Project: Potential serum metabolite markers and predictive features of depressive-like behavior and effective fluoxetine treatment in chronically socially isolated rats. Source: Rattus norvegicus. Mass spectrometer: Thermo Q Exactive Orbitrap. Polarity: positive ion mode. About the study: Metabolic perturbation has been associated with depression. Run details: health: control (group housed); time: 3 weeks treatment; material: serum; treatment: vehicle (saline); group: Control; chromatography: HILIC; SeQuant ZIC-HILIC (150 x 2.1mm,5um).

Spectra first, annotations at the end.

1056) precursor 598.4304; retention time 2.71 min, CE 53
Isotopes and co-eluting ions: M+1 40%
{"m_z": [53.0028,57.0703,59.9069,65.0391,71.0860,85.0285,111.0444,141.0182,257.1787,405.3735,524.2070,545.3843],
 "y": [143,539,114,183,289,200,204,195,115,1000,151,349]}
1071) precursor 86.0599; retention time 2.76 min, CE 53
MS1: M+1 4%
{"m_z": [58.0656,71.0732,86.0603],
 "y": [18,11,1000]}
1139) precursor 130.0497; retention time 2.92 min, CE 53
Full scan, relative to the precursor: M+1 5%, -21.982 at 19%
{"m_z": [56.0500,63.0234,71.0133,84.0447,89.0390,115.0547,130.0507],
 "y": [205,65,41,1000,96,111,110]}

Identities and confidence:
1056 (598.4304): C33H60NO8+; most likely C33H56O8 as [M+NH4]+. No structure assigned. (p = 0.92).
Annotated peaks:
- 53.0028: C3HO+
- 57.0703: C4H9+
- 65.0391: C5H5+
- 71.0860: C5H11+
- 85.0285: C4H5O2+
- 111.0444: C6H7O2+
- 141.0182: C6H5O4+
- 257.1787: C17H23NO+•
- 405.3735: C27H49O2+
- 545.3843: C33H53O6+ (loss of 2 H2O + NH3)
Structure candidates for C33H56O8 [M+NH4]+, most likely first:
- CCCCCCCCCCCCCCCCCCCCCc1cc(O)cc(OC2OC(C(=O)O)C(O)C(O)C2O)c1 (in silico) 0.18
- something else 0.82
1071 (86.0599): The ion is C4H8NO+. May be an in-source fragment. (p = 0.98).
Annotated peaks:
- 58.0656: C3H8N+ (loss of CO)
- 86.0603: C4H8NO+ (precursor)
1139 (130.0497): The ion is C5H8NO3+. (p = 1.00).
Annotated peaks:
- 56.0500: C3H6N+ (loss of C2H2O3)
- 71.0133: C3H3O2+ (loss of C2H5NO)
- 84.0447: C4H6NO+ (loss of CH2O2)
- 130.0507: C5H8NO3+ (precursor)
